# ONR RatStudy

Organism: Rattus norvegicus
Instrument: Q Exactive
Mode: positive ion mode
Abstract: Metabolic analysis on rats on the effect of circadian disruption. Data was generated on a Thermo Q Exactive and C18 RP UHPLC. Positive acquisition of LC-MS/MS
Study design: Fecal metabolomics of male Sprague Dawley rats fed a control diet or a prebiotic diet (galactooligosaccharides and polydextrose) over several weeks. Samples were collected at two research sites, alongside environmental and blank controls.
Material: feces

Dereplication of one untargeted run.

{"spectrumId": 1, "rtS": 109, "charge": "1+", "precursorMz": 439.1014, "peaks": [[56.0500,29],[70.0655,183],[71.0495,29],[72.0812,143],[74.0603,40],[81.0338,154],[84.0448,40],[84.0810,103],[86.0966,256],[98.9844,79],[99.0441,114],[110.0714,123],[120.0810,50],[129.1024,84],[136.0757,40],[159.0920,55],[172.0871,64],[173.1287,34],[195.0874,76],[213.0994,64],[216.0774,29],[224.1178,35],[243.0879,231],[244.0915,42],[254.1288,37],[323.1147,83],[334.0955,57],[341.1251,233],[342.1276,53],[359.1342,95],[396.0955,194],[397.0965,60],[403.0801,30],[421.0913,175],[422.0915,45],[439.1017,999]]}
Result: Likely formula C17H19N4O8P ([M+H]+, ion C17H20N4O8P+). Estimated probability 0.92.
Candidates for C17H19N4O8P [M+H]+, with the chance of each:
Cc1cc2nc3c(O)nc(=O)nc-3n(CC(O)C(O)C3COP(=O)(O)O3)c2cc1C: 14%
Cc1cc2nc3c(=O)[nH]c(=O)nc-3n(CC(O)C3OP(=O)(O)OCC3O)c2cc1C (in silico): 3%
other: 83%
Peaks:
m/z 56.0500 C3H6N+
m/z 70.0655 C4H8N+
m/z 71.0495 C4H7O+
m/z 72.0812 C4H10N+
m/z 74.0603 C3H8NO+
m/z 81.0338 C5H5O+
m/z 84.0448 C4H6NO+
m/z 84.0810 C5H10N+
m/z 86.0966 C5H12N+
m/z 98.9844 H4O4P+
m/z 99.0441 C5H7O2+
m/z 110.0714 C5H8N3+
m/z 120.0810 C8H10N+
m/z 129.1024 C6H13N2O+
m/z 136.0757 C8H10NO+
m/z 159.0920 C10H11N2+
m/z 172.0871 C10H10N3+
m/z 224.1178 C14H14N3+
m/z 254.1288 C15H16N3O+
m/z 334.0955 C15H17N3O4P+
m/z 341.1251 C17H17N4O4+ loss of H3PO4
m/z 359.1342 C17H19N4O5+ loss of HPO3
m/z 396.0955 C16H19N3O7P+ loss of HNCO
m/z 403.0801 C17H16N4O6P+ loss of 2 H2O
m/z 421.0913 C17H18N4O7P+ loss of H2O
m/z 439.1017 precursor

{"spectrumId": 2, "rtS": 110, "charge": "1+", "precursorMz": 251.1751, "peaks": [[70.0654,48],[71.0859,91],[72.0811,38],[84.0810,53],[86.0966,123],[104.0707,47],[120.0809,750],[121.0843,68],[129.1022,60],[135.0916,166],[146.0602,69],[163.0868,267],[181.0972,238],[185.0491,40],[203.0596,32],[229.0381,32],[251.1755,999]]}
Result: Composition C14H23N2O2+; not identified further. Class: Carboxylic acids and derivatives. Estimated probability 1.00.
Peaks:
m/z 70.0654 C4H8N+
m/z 71.0859 C5H11+
m/z 72.0811 C4H10N+
m/z 84.0810 C5H10N+
m/z 86.0966 C5H12N+
m/z 104.0707 C4H10NO2+
m/z 120.0809 C8H10N+
m/z 129.1022 C6H13N2O+
m/z 135.0916 C8H11N2+
m/z 163.0868 C9H11N2O+ loss of C5H12O
m/z 181.0972 C9H13N2O2+ loss of C5H10
m/z 251.1755 precursor

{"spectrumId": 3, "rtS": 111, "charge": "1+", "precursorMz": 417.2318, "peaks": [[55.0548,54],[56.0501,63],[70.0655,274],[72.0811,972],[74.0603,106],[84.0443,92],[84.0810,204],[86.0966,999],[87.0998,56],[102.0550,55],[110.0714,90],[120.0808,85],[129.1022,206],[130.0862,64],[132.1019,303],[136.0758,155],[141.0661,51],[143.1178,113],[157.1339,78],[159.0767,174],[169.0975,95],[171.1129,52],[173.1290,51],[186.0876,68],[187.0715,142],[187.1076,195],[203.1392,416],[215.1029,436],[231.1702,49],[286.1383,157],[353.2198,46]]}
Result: Likely formula C18H32N4O7 ([M+H]+, ion C18H33N4O7+). Class: Polypeptides. Estimated probability 0.97.
Candidates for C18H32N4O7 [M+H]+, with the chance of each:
CCC(C)C(NC(=O)C(C)NC(=O)C(CC(=O)O)NC(=O)C(N)C(C)C)C(=O)O (in silico): 6%
CC(C)CC(NC(=O)C(C)NC(=O)C(CC(=O)O)NC(=O)C(N)C(C)C)C(=O)O (in silico): 6%
other: 88%
Peaks:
m/z 55.0548 C4H7+
m/z 56.0501 C3H6N+
m/z 70.0655 C4H8N+
m/z 72.0811 C4H10N+
m/z 74.0603 C3H8NO+
m/z 84.0443 C4H6NO+
m/z 84.0810 C5H10N+
m/z 86.0966 C5H12N+
m/z 102.0550 C4H8NO2+
m/z 110.0714 C5H8N3+
m/z 120.0808 C8H10N+
m/z 129.1022 C6H13N2O+
m/z 130.0862 C6H12NO2+
m/z 132.1019 C6H14NO2+
m/z 136.0758 C8H10NO+
m/z 141.0661 C6H9N2O2+
m/z 143.1178 C7H15N2O+
m/z 157.1339 C8H17N2O+
m/z 159.0767 C6H11N2O3+
m/z 169.0975 C8H13N2O2+
m/z 171.1129 C8H15N2O2+
m/z 173.1290 C8H17N2O2+
m/z 186.0876 C7H12N3O3+
m/z 187.0715 C7H11N2O4+
m/z 187.1076 C8H15N2O3+
m/z 203.1392 C9H19N2O3+
m/z 215.1029 C9H15N2O4+
m/z 231.1702 C11H23N2O3+
m/z 286.1383 C12H20N3O5+
m/z 353.2198 C17H29N4O4+ loss of CH2O2 + H2O

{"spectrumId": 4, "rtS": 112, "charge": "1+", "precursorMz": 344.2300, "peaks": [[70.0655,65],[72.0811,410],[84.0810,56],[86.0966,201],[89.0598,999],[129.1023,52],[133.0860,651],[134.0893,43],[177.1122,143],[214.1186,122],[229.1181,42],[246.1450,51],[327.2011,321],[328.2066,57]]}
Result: Composition C14H34NO8+; not identified further. Class: Organooxygen compounds. Estimated probability 1.00.
Peaks:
m/z 89.0598 C4H9O2+
m/z 133.0860 C6H13O3+
m/z 177.1122 C8H17O4+
m/z 327.2011 C14H31O8+ loss of NH3

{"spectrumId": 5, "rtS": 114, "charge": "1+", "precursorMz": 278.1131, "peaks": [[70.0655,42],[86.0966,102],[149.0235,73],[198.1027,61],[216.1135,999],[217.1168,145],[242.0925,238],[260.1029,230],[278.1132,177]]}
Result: Likely formula C13H15N3O4 ([M+H]+, ion C13H16N3O4+). Estimated probability 0.71.
Peaks:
m/z 70.0655 C4H8N+
m/z 86.0966 C5H12N+
m/z 149.0235 C8H5O3+
m/z 198.1027 C12H12N3+ loss of CH4O4
m/z 216.1135 C12H14N3O+ loss of CH2O3
m/z 242.0925 C13H12N3O2+ loss of 2 H2O
m/z 260.1029 C13H14N3O3+ loss of H2O
m/z 278.1132 precursor

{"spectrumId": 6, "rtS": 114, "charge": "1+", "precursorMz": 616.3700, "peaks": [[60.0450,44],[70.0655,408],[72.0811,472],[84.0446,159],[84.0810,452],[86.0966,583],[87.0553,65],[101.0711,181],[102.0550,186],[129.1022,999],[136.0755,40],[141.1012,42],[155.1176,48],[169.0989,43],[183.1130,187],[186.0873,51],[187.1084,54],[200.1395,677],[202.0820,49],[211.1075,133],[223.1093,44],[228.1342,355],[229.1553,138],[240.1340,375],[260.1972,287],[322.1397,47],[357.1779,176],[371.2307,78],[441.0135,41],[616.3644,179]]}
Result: Likely formula C27H49N7O9 ([M+H]+, ion C27H50N7O9+). Estimated probability 0.95.
Peaks:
m/z 60.0450 C2H6NO+
m/z 70.0655 C4H8N+
m/z 72.0811 C4H10N+
m/z 84.0446 C4H6NO+
m/z 84.0810 C5H10N+
m/z 86.0966 C5H12N+
m/z 87.0553 C3H7N2O+
m/z 101.0711 C4H9N2O+
m/z 102.0550 C4H8NO2+
m/z 129.1022 C6H13N2O+
m/z 136.0755 C8H10NO+
m/z 155.1176 C8H15N2O+
m/z 183.1130 C9H15N2O2+
m/z 186.0873 C7H12N3O3+
m/z 187.1084 C8H15N2O3+
m/z 200.1395 C9H18N3O2+
m/z 202.0820 C7H12N3O4+
m/z 211.1075 C10H15N2O3+
m/z 223.1093 C11H15N2O3+
m/z 228.1342 C10H18N3O3+
m/z 229.1553 C11H21N2O3+
m/z 240.1340 C11H18N3O3+
m/z 260.1972 C12H26N3O3+
m/z 357.1779 C15H25N4O6+
m/z 616.3644 precursor

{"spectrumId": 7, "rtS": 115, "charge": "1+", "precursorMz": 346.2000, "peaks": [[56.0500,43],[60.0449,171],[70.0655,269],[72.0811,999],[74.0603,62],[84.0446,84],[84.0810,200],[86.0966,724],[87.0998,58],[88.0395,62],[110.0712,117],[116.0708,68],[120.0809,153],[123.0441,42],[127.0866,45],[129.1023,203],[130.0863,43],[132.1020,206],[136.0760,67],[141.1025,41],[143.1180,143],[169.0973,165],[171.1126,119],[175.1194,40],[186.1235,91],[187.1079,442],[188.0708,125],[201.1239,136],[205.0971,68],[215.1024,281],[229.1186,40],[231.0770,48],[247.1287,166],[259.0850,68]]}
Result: Likely formula C15H27N3O6 ([M+H]+, ion C15H28N3O6+). Class: Polypeptides. Estimated probability 0.95.
Candidates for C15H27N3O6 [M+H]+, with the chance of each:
Val-Asp-Ile, CCC(C)C(NC(=O)C(CC(=O)O)NC(=O)C(N)C(C)C)C(=O)O: 9%
Val-Asp-Leu, CC(C)CC(NC(=O)C(CC(=O)O)NC(=O)C(N)C(C)C)C(=O)O: 7%
other: 84%
Peaks:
m/z 56.0500 C3H6N+
m/z 60.0449 C2H6NO+
m/z 70.0655 C4H8N+
m/z 72.0811 C4H10N+
m/z 74.0603 C3H8NO+
m/z 84.0446 C4H6NO+
m/z 84.0810 C5H10N+
m/z 86.0966 C5H12N+
m/z 88.0395 C3H6NO2+
m/z 110.0712 C5H8N3+
m/z 116.0708 C5H10NO2+
m/z 120.0809 C8H10N+
m/z 123.0441 C7H7O2+
m/z 127.0866 C6H11N2O+
m/z 129.1023 C6H13N2O+
m/z 130.0863 C6H12NO2+
m/z 132.1020 C6H14NO2+
m/z 136.0760 C8H10NO+
m/z 141.1025 C7H13N2O+
m/z 143.1180 C7H15N2O+
m/z 169.0973 C8H13N2O2+
m/z 171.1126 C8H15N2O2+
m/z 186.1235 C8H16N3O2+
m/z 187.1079 C8H15N2O3+
m/z 188.0708 C11H10NO2+
m/z 201.1239 C9H17N2O3+
m/z 215.1024 C9H15N2O4+
m/z 229.1186 C10H17N2O4+
m/z 247.1287 C10H19N2O5+ loss of C5H9NO

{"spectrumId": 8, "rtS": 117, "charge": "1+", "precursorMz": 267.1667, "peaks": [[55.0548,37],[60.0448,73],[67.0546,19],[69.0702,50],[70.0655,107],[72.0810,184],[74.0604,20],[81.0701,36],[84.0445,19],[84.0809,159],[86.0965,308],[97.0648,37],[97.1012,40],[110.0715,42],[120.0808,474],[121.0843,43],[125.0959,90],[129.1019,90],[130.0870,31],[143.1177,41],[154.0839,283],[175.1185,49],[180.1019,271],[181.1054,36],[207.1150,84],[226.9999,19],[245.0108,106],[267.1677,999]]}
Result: Likely formula C12H24N2O3 ([M+Na]+, ion C12H24N2NaO3+). Class: Carboxylic acids and derivatives. Estimated probability 0.90.
Peaks:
m/z 55.0548 C4H7+
m/z 60.0448 C2H6NO+
m/z 67.0546 C5H7+
m/z 69.0702 C5H9+
m/z 70.0655 C4H8N+
m/z 72.0810 C4H10N+
m/z 74.0604 C3H8NO+
m/z 81.0701 C6H9+
m/z 84.0445 C4H6NO+
m/z 84.0809 C5H10N+
m/z 86.0965 C5H12N+
m/z 97.0648 C6H9O+
m/z 97.1012 C7H13+
m/z 120.0808 C8H10N+
m/z 125.0959 C8H13O+
m/z 129.1019 C6H13N2O+
m/z 130.0870 C6H12NO2+
m/z 143.1177 C7H15N2O+
m/z 154.0839 C6H13NNaO2+
m/z 180.1019 C10H14NO2+ loss of C2H10NNaO
m/z 267.1677 precursor

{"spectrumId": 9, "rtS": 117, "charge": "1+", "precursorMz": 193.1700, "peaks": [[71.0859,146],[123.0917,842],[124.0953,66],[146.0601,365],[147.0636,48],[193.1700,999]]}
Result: Composition C12H21N2+; not identified further. Estimated probability 0.98.
Peaks:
m/z 71.0859 C5H11+
m/z 123.0917 C7H11N2+ loss of C5H10
m/z 193.1700 precursor

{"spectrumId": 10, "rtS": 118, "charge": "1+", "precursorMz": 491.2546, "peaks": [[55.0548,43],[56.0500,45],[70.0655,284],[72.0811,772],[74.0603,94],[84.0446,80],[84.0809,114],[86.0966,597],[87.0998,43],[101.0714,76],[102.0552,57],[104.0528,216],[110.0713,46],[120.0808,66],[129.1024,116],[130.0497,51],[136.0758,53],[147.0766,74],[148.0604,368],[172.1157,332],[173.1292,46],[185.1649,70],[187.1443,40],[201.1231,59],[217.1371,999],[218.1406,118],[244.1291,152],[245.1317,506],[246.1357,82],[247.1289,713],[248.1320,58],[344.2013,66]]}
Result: Likely formula C21H38N4O7S ([M+H]+, ion C21H39N4O7S+). Estimated probability 0.99.
Peaks:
m/z 55.0548 C4H7+
m/z 56.0500 C3H6N+
m/z 70.0655 C4H8N+
m/z 72.0811 C4H10N+
m/z 74.0603 C3H8NO+
m/z 84.0446 C4H6NO+
m/z 84.0809 C5H10N+
m/z 86.0966 C5H12N+
m/z 101.0714 C4H9N2O+
m/z 102.0552 C4H8NO2+
m/z 104.0528 C4H10NS+
m/z 110.0713 C5H8N3+
m/z 120.0808 C8H10N+
m/z 129.1024 C6H13N2O+
m/z 130.0497 C5H8NO3+
m/z 136.0758 C8H10NO+
m/z 147.0766 C5H11N2O3+
m/z 148.0604 C5H10NO4+
m/z 172.1157 C9H18NS+
m/z 173.1292 C8H17N2O2+
m/z 185.1649 C10H21N2O+
m/z 187.1443 C9H19N2O2+
m/z 201.1231 C9H17N2O3+
m/z 217.1371 C10H21N2OS+
m/z 244.1291 C10H18N3O4+
m/z 247.1289 C10H19N2O5+
m/z 344.2013 C16H30N3O3S+

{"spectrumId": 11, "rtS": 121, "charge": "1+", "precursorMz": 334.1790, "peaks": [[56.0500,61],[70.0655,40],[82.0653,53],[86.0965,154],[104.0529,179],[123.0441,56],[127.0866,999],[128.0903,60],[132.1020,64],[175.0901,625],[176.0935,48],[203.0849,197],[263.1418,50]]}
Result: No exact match. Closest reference: Met-Leu, CSCCC(N)C(=O)NC(CC(C)C)C(=O)O ([M+H]+ 263.1424), shifted by +71.0371 (+C3H5NO). That gives C14H27N3O4S ([M+H]+). The link is tentative.
Peaks:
m/z 56.0500 C3H6N+
m/z 70.0655 C4H8N+
m/z 86.0965 C5H12N+
m/z 104.0529 C4H10NS+
m/z 127.0866 C6H11N2O+
m/z 132.1020 C6H14NO2+
m/z 175.0901 C7H15N2OS+
m/z 263.1418 C11H23N2O3S+ loss of C3H5NO

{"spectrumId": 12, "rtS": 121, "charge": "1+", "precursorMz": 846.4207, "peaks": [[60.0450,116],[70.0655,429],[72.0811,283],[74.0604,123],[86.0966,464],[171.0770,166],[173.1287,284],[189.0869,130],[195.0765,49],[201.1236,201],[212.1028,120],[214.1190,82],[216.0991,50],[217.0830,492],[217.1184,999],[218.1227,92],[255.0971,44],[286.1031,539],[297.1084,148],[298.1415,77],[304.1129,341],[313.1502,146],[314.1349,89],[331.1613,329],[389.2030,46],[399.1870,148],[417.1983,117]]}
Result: Likely formula C35H59N9O15 ([M+H]+, ion C35H60N9O15+). Estimated probability 0.96.
Peaks:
m/z 60.0450 C2H6NO+
m/z 70.0655 C4H8N+
m/z 72.0811 C4H10N+
m/z 74.0604 C3H8NO+
m/z 86.0966 C5H12N+
m/z 171.0770 C7H11N2O3+
m/z 173.1287 C8H17N2O2+
m/z 189.0869 C7H13N2O4+
m/z 195.0765 C9H11N2O3+
m/z 201.1236 C9H17N2O3+
m/z 212.1028 C9H14N3O3+
m/z 214.1190 C9H16N3O3+
m/z 217.1184 C9H17N2O4+
m/z 255.0971 C11H15N2O5+
m/z 286.1031 C11H16N3O6+

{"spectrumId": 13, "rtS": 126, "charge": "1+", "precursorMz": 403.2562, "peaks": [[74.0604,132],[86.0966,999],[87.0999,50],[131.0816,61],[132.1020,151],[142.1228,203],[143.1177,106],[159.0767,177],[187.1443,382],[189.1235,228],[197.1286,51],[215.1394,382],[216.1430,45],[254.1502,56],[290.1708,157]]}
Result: Likely formula C18H34N4O6 ([M+H]+, ion C18H35N4O6+). Class: Polypeptides. Estimated probability 0.99.
Peaks:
m/z 74.0604 C3H8NO+
m/z 86.0966 C5H12N+
m/z 131.0816 C5H11N2O2+
m/z 132.1020 C6H14NO2+
m/z 142.1228 C8H16NO+
m/z 143.1177 C7H15N2O+
m/z 159.0767 C6H11N2O3+
m/z 187.1443 C9H19N2O2+
m/z 189.1235 C8H17N2O3+
m/z 197.1286 C10H17N2O2+
m/z 215.1394 C10H19N2O3+
m/z 254.1502 C12H20N3O3+
m/z 290.1708 C12H24N3O5+

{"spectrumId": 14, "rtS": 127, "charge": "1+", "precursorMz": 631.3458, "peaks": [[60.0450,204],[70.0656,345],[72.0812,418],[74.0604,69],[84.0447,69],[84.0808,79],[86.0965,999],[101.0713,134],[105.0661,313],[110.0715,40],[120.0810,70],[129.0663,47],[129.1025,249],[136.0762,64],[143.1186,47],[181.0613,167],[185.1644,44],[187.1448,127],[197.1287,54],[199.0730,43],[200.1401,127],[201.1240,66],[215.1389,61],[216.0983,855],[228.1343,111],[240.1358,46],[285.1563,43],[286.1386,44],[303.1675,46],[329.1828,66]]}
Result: Likely formula C26H46N8O10 ([M+H]+, ion C26H47N8O10+). Estimated probability 0.93.
Peaks:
m/z 60.0450 C2H6NO+
m/z 70.0656 C4H8N+
m/z 72.0812 C4H10N+
m/z 74.0604 C3H8NO+
m/z 84.0447 C4H6NO+
m/z 84.0808 C5H10N+
m/z 86.0965 C5H12N+
m/z 101.0713 C4H9N2O+
m/z 105.0661 C3H9N2O2+
m/z 110.0715 C5H8N3+
m/z 120.0810 C8H10N+
m/z 129.0663 C5H9N2O2+
m/z 129.1025 C6H13N2O+
m/z 136.0762 C8H10NO+
m/z 143.1186 C7H15N2O+
m/z 181.0613 C8H9N2O3+
m/z 185.1644 C10H21N2O+
m/z 187.1448 C9H19N2O2+
m/z 197.1287 C10H17N2O2+
m/z 199.0730 C9H7N6+
m/z 200.1401 C9H18N3O2+
m/z 201.1240 C9H17N2O3+
m/z 215.1389 C10H19N2O3+
m/z 228.1343 C10H18N3O3+

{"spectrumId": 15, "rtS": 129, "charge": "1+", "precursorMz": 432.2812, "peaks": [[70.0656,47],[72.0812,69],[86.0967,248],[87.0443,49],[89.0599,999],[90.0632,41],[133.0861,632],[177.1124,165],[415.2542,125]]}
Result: Composition C18H42NO10+; not identified further. Class: Organooxygen compounds. Estimated probability 1.00.
Peaks:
m/z 87.0443 C4H7O2+
m/z 89.0599 C4H9O2+
m/z 133.0861 C6H13O3+
m/z 177.1124 C8H17O4+
m/z 415.2542 C18H39O10+ loss of NH3

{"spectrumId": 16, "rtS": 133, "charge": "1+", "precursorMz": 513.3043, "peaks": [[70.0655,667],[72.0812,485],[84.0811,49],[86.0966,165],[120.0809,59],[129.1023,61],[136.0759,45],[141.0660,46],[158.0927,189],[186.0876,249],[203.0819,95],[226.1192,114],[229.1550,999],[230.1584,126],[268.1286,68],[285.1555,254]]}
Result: Likely formula C23H40N6O7 ([M+H]+, ion C23H41N6O7+). Estimated probability 0.91.
Candidates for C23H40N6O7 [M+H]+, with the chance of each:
CCC(C)C(NC(=O)C1CCCN1C(=O)C(NC(=O)C(C)NC(=O)C(N)CC(N)=O)C(C)C)C(=O)O (in silico): 10%
CC(C)CC(NC(=O)C1CCCN1C(=O)C(NC(=O)C(C)NC(=O)C(N)CC(N)=O)C(C)C)C(=O)O (in silico): 4%
other: 86%
Peaks:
m/z 70.0655 C4H8N+
m/z 72.0812 C4H10N+
m/z 84.0811 C5H10N+
m/z 86.0966 C5H12N+
m/z 120.0809 C8H10N+
m/z 129.1023 C6H13N2O+
m/z 136.0759 C8H10NO+
m/z 141.0660 C6H9N2O2+
m/z 158.0927 C6H12N3O2+
m/z 186.0876 C7H12N3O3+
m/z 203.0819 C11H11N2O2+
m/z 226.1192 C10H16N3O3+
m/z 229.1550 C11H21N2O3+
m/z 268.1286 C12H18N3O4+
m/z 285.1555 C12H21N4O4+

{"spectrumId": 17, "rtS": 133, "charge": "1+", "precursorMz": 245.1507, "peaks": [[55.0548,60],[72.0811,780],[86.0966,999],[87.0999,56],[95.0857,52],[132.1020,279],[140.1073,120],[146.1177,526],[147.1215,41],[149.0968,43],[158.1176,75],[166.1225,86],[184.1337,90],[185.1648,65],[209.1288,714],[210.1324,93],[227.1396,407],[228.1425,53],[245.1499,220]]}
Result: Composition C11H21N2O4+; not identified further. Class: Carboxylic acids and derivatives. Estimated probability 0.99.
Peaks:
m/z 55.0548 C4H7+
m/z 72.0811 C4H10N+
m/z 86.0966 C5H12N+
m/z 95.0857 C7H11+
m/z 132.1020 C6H14NO2+
m/z 140.1073 C8H14NO+
m/z 146.1177 C7H16NO2+ loss of C4H5NO2
m/z 149.0968 C10H13O+ loss of CH8N2O3
m/z 158.1176 C8H16NO2+ loss of C3H5NO2
m/z 166.1225 C10H16NO+ loss of CH5NO3
m/z 184.1337 C10H18NO2+ loss of CH3NO2
m/z 209.1288 C11H17N2O2+ loss of 2 H2O
m/z 227.1396 C11H19N2O3+ loss of H2O
m/z 245.1499 precursor

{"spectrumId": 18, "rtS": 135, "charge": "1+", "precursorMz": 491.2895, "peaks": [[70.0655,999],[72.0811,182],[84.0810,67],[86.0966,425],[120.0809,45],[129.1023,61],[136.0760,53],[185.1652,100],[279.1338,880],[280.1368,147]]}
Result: Likely formula C25H38N4O6 ([M+H]+, ion C25H39N4O6+). Estimated probability 0.98.
Candidates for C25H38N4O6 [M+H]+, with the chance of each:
CCC(C)C(N)C(=O)NC(C(=O)N1CCCC1C(=O)NC(Cc1ccc(O)cc1)C(=O)O)C(C)C (in silico): 8%
CCC(C)C(NC(=O)C(N)C(C)C)C(=O)N1CCCC1C(=O)NC(Cc1ccc(O)cc1)C(=O)O (in silico): 3%
other: 89%
Peaks:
m/z 70.0655 C4H8N+
m/z 72.0811 C4H10N+
m/z 84.0810 C5H10N+
m/z 86.0966 C5H12N+
m/z 120.0809 C8H10N+
m/z 129.1023 C6H13N2O+
m/z 136.0760 C8H10NO+
m/z 185.1652 C10H21N2O+
m/z 279.1338 C14H19N2O4+
